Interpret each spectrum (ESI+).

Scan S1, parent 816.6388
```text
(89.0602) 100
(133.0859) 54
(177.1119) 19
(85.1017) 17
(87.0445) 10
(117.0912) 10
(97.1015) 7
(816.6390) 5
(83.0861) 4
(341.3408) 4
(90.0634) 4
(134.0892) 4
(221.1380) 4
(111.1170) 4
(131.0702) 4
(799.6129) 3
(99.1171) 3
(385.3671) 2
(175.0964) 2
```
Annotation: Ion C42H90NO13+, likely [M+NH4]+ of C42H86O13; structure open. Likely class: Organooxygen compounds. RT = 6.3 min.
Candidates for C42H86O13 [M+NH4]+, with the chance of each: CCCCCCCCCCCCCCCCCCOCCOCCOCCOCCOCCOCCOCCOCCOCCOCCOCCOCCO (30%); none of these (70%)
Fragment ions: 83.0861 C6H11+; 85.1017 C6H13+; 87.0445 C4H7O2+; 89.0602 C4H9O2+; 97.1015 C7H13+; 117.0912 C6H13O2+; 133.0859 C6H13O3+; 177.1119 C8H17O4+; 341.3408 C22H45O2+; 816.6390 C42H90NO13+ (precursor)

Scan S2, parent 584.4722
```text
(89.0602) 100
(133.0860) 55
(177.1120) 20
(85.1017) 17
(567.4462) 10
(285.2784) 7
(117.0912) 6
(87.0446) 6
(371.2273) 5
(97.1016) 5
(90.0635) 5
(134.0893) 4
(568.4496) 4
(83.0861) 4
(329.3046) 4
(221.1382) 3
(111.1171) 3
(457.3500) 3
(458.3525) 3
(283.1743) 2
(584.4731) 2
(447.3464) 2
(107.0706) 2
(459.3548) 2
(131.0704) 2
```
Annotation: Ion formula C30H66NO9+; adduct and structure open. Likely class: Organooxygen compounds. RT = 6.1 min.
Fragment ions: 83.0861 C6H11+; 85.1017 C6H13+; 87.0446 C4H7O2+; 89.0602 C4H9O2+; 97.1016 C7H13+; 117.0912 C6H13O2+; 133.0860 C6H13O3+; 177.1120 C8H17O4+; 285.2784 C18H37O2+; 371.2273 C16H35O9+; 567.4462 C30H63O9+ loss of NH3; 584.4731 C30H66NO9+ (precursor)

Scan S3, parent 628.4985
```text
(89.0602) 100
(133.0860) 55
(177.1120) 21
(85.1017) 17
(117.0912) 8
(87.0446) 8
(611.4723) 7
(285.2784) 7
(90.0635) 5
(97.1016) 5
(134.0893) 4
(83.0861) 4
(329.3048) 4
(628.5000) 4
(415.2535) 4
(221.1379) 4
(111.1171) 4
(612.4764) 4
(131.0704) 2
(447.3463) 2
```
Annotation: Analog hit: Polidocanol | CCCCCCCCCCCCOCCOCCOCCOCCOCCOCCOCCOCCOCCO | [M+NH4]+ | delta +28.0313 | +C2H4. That gives C32H66O10 ([M+NH4]+). Probably C2H4 more (chain two carbons longer, or two methyls); the site is not known. The scaffold is a hypothesis. RT = 6.1 min.
Fragment ions: 83.0861 C6H11+; 85.1017 C6H13+; 87.0446 C4H7O2+; 89.0602 C4H9O2+; 97.1016 C7H13+; 111.1171 C8H15+; 117.0912 C6H13O2+; 131.0704 C6H11O3+; 133.0860 C6H13O3+; 177.1120 C8H17O4+; 221.1379 C10H21O5+; 285.2784 C18H37O2+; 329.3048 C20H41O3+; 415.2535 C18H39O10+; 611.4723 C32H67O10+ loss of NH3; 628.5000 C32H70NO10+ (precursor)

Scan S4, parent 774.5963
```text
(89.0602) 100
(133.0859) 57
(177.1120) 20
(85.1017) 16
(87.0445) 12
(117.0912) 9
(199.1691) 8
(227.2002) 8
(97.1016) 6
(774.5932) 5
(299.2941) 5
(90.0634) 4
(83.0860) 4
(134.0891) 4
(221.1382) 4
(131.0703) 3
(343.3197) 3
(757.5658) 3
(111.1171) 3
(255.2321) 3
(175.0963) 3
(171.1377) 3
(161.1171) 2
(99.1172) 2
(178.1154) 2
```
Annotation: Ion C39H84NO13+, likely [M+NH4]+ of C39H80O13; structure open. Likely class: Organooxygen compounds. RT = 5.8 min.
Candidates for C39H80O13 [M+NH4]+, with the chance of each: CCCCCCCCCCCCCCCOCCOCCOCCOCCOCCOCCOCCOCCOCCOCCOCCOCCO (49%); none of these (51%)
Fragment ions: 85.1017 C6H13+; 87.0445 C4H7O2+; 89.0602 C4H9O2+; 97.1016 C7H13+; 117.0912 C6H13O2+; 133.0859 C6H13O3+; 177.1120 C8H17O4+; 199.1691 C12H23O2+; 227.2002 C14H27O2+; 299.2941 C19H39O2+; 774.5932 C39H84NO13+ (precursor)

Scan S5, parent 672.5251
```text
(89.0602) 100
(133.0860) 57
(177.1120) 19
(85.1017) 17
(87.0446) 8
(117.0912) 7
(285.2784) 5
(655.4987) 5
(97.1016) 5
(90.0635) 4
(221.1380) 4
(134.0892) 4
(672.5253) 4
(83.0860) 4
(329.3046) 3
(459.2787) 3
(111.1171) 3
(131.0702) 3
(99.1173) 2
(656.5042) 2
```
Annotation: Ion C34H74NO11+, likely [M+NH4]+ of C34H70O11; structure open. Likely class: Organooxygen compounds. RT = 5.8 min.
Candidates for C34H70O11 [M+NH4]+, with the chance of each: CCCCCCCCCCCCCCOCCOCCOCCOCCOCCOCCOCCOCCOCCOCCO (50%); none of these (50%)
Fragment ions: 85.1017 C6H13+; 87.0446 C4H7O2+; 89.0602 C4H9O2+; 97.1016 C7H13+; 117.0912 C6H13O2+; 133.0860 C6H13O3+; 177.1120 C8H17O4+; 285.2784 C18H37O2+; 655.4987 C34H71O11+ loss of NH3; 672.5253 C34H74NO11+ (precursor)

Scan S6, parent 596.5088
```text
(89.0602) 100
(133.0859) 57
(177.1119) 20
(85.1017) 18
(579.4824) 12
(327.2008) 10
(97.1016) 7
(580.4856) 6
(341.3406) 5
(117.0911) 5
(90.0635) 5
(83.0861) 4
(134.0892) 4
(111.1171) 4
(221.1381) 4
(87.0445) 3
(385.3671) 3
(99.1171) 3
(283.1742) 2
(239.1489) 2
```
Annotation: Ion C32H70NO8+, likely [M+NH4]+ of C32H66O8; structure open. Likely class: Organooxygen compounds. RT = 6.3 min.
Candidates for C32H66O8 [M+NH4]+, with the chance of each: CCCCCCCCCCCCCCCCCCOCCOCCOCCOCCOCCOCCOCCO (51%); none of these (49%)
Fragment ions: 83.0861 C6H11+; 85.1017 C6H13+; 97.1016 C7H13+; 111.1171 C8H15+; 117.0911 C6H13O2+; 327.2008 C14H31O8+; 579.4824 C32H67O8+ loss of NH3

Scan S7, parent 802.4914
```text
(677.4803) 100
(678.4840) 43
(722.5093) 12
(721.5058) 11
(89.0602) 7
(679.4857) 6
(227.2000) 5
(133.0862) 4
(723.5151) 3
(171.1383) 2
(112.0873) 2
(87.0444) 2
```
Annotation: Unassigned. RT = 6.2 min

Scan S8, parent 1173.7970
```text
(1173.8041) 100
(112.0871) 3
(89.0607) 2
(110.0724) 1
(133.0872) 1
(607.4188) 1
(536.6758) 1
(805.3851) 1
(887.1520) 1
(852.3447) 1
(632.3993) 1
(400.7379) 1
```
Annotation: Not annotated. RT = 6.2 min

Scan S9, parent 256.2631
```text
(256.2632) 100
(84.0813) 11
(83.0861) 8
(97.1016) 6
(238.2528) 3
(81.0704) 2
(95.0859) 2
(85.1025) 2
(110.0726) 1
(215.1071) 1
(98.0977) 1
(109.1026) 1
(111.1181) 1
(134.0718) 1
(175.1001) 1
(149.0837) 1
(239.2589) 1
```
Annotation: Ion C16H34NO+, likely [M+H]+ of C16H33NO; structure open. RT = 6.0 min.
Fragment ions: 81.0704 C6H9+; 83.0861 C6H11+; 84.0813 C5H10N+; 95.0859 C7H11+; 97.1016 C7H13+; 238.2528 C16H32N+ loss of H2O; 256.2632 C16H34NO+ (precursor)

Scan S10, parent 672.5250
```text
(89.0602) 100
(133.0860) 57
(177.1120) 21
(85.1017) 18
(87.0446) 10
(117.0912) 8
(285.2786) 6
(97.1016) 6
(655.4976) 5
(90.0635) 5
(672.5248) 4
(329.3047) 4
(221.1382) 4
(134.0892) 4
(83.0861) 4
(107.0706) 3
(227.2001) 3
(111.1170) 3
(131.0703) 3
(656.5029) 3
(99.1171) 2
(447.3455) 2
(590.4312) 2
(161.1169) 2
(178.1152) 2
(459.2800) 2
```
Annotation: Ion C34H74NO11+, likely [M+NH4]+ of C34H70O11; structure open. Likely class: Organooxygen compounds. RT = 6.1 min.
Candidates for C34H70O11 [M+NH4]+, with the chance of each: CCCCCCCCCCCCCCOCCOCCOCCOCCOCCOCCOCCOCCOCCOCCO (50%); none of these (50%)
Fragment ions: 85.1017 C6H13+; 87.0446 C4H7O2+; 89.0602 C4H9O2+; 97.1016 C7H13+; 117.0912 C6H13O2+; 133.0860 C6H13O3+; 177.1120 C8H17O4+; 221.1382 C10H21O5+; 285.2786 C18H37O2+; 329.3047 C20H41O3+; 655.4976 C34H71O11+ loss of NH3; 672.5248 C34H74NO11+ (precursor)

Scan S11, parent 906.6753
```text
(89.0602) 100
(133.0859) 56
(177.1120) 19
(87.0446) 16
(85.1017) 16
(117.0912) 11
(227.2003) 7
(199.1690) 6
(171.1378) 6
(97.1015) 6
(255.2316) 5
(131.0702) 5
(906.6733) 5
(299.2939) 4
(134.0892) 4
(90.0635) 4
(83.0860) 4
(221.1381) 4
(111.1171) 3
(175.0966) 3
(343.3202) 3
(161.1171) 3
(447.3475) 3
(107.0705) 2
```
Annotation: Ion C45H96NO16+, likely [M+NH4]+ of C45H92O16; structure open. RT = 5.8 min.
Candidates for C45H92O16 [M+NH4]+, with the chance of each: CCCCCCCCCCCCCCCOCCOCCOCCOCCOCCOCCOCCOCCOCCOCCOCCOCCOCCOCCOCCO (22%); none of these (78%)
Fragment ions: 85.1017 C6H13+; 87.0446 C4H7O2+; 89.0602 C4H9O2+; 97.1015 C7H13+; 117.0912 C6H13O2+; 131.0702 C6H11O3+; 133.0859 C6H13O3+; 171.1378 C10H19O2+; 177.1120 C8H17O4+; 199.1690 C12H23O2+; 227.2003 C14H27O2+; 255.2316 C16H31O2+; 299.2939 C19H39O2+; 906.6733 C45H96NO16+ (precursor)

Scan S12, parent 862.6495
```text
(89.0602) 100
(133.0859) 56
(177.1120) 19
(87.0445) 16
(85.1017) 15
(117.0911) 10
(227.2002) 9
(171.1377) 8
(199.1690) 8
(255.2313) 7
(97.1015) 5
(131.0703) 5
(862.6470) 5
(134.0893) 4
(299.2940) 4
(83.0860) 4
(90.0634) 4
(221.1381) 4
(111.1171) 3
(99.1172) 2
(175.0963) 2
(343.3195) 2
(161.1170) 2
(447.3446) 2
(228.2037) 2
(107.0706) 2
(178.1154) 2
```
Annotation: Ion C43H92NO15+, likely [M+NH4]+ of C43H88O15; structure open. Likely class: Organooxygen compounds. RT = 5.8 min.
Candidates for C43H88O15 [M+NH4]+, with the chance of each: CCCCCCCCCCCCCCCOCCOCCOCCOCCOCCOCCOCCOCCOCCOCCOCCOCCOCCOCCO (30%); none of these (70%)
Fragment ions: 85.1017 C6H13+; 87.0445 C4H7O2+; 89.0602 C4H9O2+; 97.1015 C7H13+; 117.0911 C6H13O2+; 131.0703 C6H11O3+; 133.0859 C6H13O3+; 171.1377 C10H19O2+; 177.1120 C8H17O4+; 199.1690 C12H23O2+; 227.2002 C14H27O2+; 255.2313 C16H31O2+; 299.2940 C19H39O2+; 862.6470 C43H92NO15+ (precursor)

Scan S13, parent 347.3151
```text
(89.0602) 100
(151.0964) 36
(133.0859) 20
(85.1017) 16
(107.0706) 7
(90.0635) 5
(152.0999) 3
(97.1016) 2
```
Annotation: Ion formula C20H43O4+; adduct and structure open. Likely class: Organooxygen compounds. RT = 5.9 min.
Fragment ions: 85.1017 C6H13+; 107.0706 C4H11O3+; 151.0964 C6H15O4+

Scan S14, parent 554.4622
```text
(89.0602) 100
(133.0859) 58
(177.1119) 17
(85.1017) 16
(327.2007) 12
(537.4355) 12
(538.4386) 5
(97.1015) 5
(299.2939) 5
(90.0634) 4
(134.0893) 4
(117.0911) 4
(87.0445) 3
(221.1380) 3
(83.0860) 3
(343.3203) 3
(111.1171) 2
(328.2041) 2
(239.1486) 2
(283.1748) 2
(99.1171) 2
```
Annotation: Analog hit: Polidocanol | CCCCCCCCCCCCOCCOCCOCCOCCOCCOCCOCCOCCOCCO | [M+NH4]+ | delta -46.0055 | -CH2O2. Ion C29H64NO8+, neutral C29H60O8. The formula is firmer than the structure. RT = 5.9 min.
Fragment ions: 83.0860 C6H11+; 85.1017 C6H13+; 87.0445 C4H7O2+; 97.1015 C7H13+; 99.1171 C7H15+; 111.1171 C8H15+; 117.0911 C6H13O2+; 239.1486 C10H23O6+; 283.1748 C12H27O7+; 327.2007 C14H31O8+; 537.4355 C29H61O8+ loss of NH3

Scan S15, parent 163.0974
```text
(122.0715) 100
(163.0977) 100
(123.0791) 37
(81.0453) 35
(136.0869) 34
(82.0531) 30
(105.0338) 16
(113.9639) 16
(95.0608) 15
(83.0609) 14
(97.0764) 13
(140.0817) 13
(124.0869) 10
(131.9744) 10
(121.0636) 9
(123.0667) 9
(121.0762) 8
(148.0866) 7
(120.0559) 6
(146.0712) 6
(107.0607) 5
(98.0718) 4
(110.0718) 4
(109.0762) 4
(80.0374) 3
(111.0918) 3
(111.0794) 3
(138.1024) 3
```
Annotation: Ion formula C8H11N4+; adduct and structure open. RT = 6.2 min.
Fragment ions: 81.0453 C4H5N2+ loss of C4H6N2; 83.0609 C4H7N2+ loss of C4H4N2; 95.0608 C5H7N2+ loss of C3H4N2; 97.0764 C5H9N2+ loss of C3H2N2; 98.0718 C4H8N3+ loss of C4H3N; 107.0607 C6H7N2+ loss of C2H4N2; 120.0559 C6H6N3+ loss of C2H5N; 121.0762 C7H9N2+ loss of CH2N2; 122.0715 C6H8N3+ loss of C2H3N; 123.0667 C5H7N4+ loss of C3H4; 123.0791 C6H9N3+•; 124.0869 C6H10N3+ loss of C2HN; 136.0869 C7H10N3+ loss of HCN; 146.0712 C8H8N3+ loss of NH3; 163.0977 C8H11N4+ (precursor)

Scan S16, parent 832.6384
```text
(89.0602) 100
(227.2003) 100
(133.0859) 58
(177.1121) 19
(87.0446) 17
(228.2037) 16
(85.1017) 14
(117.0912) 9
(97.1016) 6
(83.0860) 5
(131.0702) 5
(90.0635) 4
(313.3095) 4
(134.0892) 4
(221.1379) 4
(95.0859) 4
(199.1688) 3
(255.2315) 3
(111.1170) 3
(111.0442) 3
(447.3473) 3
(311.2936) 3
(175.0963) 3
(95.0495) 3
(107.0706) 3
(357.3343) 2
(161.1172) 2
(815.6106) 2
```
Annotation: Ion C42H90NO14+, likely [M+NH4]+ of C42H86O14; structure open. Likely class: Organooxygen compounds. RT = 6.0 min.
Candidates for C42H86O14 [M+NH4]+, with the chance of each: CCCCCCCCCCCCCCCCOCCOCCOCCOCCOCCOCCOCCOCCOCCOCCOCCOCCOCCO (30%); none of these (70%)
Fragment ions: 83.0860 C6H11+; 85.1017 C6H13+; 87.0446 C4H7O2+; 89.0602 C4H9O2+; 97.1016 C7H13+; 117.0912 C6H13O2+; 131.0702 C6H11O3+; 133.0859 C6H13O3+; 177.1121 C8H17O4+; 227.2003 C14H27O2+

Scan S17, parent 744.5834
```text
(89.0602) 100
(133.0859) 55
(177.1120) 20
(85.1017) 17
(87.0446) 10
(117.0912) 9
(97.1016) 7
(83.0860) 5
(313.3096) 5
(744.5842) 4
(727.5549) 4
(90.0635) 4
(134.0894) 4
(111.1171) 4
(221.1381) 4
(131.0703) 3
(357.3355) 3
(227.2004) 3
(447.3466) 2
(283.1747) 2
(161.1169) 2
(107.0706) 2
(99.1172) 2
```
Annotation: Ion C38H82NO12+, likely [M+NH4]+ of C38H78O12; structure open. Likely class: Organooxygen compounds. RT = 6.0 min.
Candidates for C38H78O12 [M+NH4]+, with the chance of each: CCCCCCCCCCCCCCCCOCCOCCOCCOCCOCCOCCOCCOCCOCCOCCOCCO (44%); none of these (56%)
Fragment ions: 83.0860 C6H11+; 85.1017 C6H13+; 87.0446 C4H7O2+; 89.0602 C4H9O2+; 97.1016 C7H13+; 117.0912 C6H13O2+; 133.0859 C6H13O3+; 177.1120 C8H17O4+; 313.3096 C20H41O2+; 727.5549 C38H79O12+ loss of NH3; 744.5842 C38H82NO12+ (precursor)

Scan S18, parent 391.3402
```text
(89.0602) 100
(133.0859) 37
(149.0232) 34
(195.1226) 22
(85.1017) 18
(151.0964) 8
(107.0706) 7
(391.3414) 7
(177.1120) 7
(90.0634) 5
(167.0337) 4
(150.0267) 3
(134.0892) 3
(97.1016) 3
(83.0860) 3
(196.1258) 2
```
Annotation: Ion formula C22H47O5+; adduct and structure open. Likely class: Organooxygen compounds. Possibly formed in the source. RT = 6.0 min.
Fragment ions: 85.1017 C6H13+; 107.0706 C4H11O3+; 151.0964 C6H15O4+; 195.1226 C8H19O5+; 391.3414 C22H47O5+ (precursor)

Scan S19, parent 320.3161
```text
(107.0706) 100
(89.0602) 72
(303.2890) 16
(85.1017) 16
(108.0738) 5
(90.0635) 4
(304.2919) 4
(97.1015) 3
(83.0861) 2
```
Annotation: Ion C18H42NO3+, likely [M+NH4]+ of C18H38O3; structure open. RT = 5.8 min.
Candidates for C18H38O3 [M+NH4]+, with the chance of each: 2-(2-tetradecoxyethoxy)ethanol, CCCCCCCCCCCCCCOCCOCCO (25%); CC(C)CCCCCCCCCCCOCCOCCO (in silico) (4%); none of these (71%)
Fragment ions: 85.1017 C6H13+; 107.0706 C4H11O3+; 303.2890 C18H39O3+ loss of NH3

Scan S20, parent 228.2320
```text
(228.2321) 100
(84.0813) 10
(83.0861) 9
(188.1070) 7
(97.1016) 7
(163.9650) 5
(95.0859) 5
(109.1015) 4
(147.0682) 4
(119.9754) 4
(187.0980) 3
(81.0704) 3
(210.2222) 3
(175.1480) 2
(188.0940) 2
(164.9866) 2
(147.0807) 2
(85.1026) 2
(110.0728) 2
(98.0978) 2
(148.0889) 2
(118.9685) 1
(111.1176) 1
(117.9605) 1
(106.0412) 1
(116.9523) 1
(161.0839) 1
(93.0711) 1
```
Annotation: Ion C14H30NO+, likely [M+H]+ of C14H29NO; structure open. RT = 5.8 min.
Candidates for C14H29NO [M+H]+, with the chance of each: N-tetradecylidenehydroxylamine, CCCCCCCCCCCCCC=NO (9%); none of these (91%)
Fragment ions: 81.0704 C6H9+; 83.0861 C6H11+; 84.0813 C5H10N+; 95.0859 C7H11+; 97.1016 C7H13+; 109.1015 C8H13+; 111.1176 C8H15+; 210.2222 C14H28N+ loss of H2O; 228.2321 C14H30NO+ (precursor)

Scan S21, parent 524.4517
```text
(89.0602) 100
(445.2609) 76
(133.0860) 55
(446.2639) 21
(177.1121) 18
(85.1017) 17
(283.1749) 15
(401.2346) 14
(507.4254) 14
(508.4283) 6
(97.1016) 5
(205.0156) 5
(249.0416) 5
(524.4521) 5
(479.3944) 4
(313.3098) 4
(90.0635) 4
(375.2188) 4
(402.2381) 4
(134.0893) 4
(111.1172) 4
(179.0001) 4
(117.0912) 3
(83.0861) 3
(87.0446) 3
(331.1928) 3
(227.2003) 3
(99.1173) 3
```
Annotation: Ion C28H62NO7+, likely [M+NH4]+ of C28H58O7; structure open. Likely class: Organooxygen compounds. RT = 6.0 min.
Candidates for C28H58O7 [M+NH4]+, with the chance of each: CCCCCCCCCCCCCCCCOCCOCCOCCOCCOCCOCCO (44%); none of these (56%)
Fragment ions: 85.1017 C6H13+; 97.1016 C7H13+; 283.1749 C12H27O7+; 479.3944 C26H55O7+ loss of C2H7N; 507.4254 C28H59O7+ loss of NH3; 524.4521 C28H62NO7+ (precursor)

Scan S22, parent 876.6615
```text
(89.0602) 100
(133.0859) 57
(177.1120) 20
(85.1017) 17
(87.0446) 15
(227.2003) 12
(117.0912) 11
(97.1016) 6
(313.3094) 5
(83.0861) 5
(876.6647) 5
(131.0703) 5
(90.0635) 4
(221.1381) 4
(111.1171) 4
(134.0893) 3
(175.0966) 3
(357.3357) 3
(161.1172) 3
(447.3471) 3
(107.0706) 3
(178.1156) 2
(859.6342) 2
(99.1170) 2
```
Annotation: Ion C44H94NO15+, likely [M+NH4]+ of C44H90O15; structure open. Likely class: Organooxygen compounds. RT = 5.9 min.
Candidates for C44H90O15 [M+NH4]+, with the chance of each: CCCCCCCCCCCCCCCCOCCOCCOCCOCCOCCOCCOCCOCCOCCOCCOCCOCCOCCOCCO (43%); none of these (57%)
Fragment ions: 83.0861 C6H11+; 85.1017 C6H13+; 87.0446 C4H7O2+; 89.0602 C4H9O2+; 97.1016 C7H13+; 117.0912 C6H13O2+; 131.0703 C6H11O3+; 133.0859 C6H13O3+; 177.1120 C8H17O4+; 227.2003 C14H27O2+; 313.3094 C20H41O2+; 876.6647 C44H94NO15+ (precursor)

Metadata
Listed for the study as a whole: Homo sapiens, environmental samples
Mass spectrometer: Orbitrap (Q-Exactive)
Preparation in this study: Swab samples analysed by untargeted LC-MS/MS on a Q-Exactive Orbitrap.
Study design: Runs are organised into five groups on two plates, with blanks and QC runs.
Material: swab
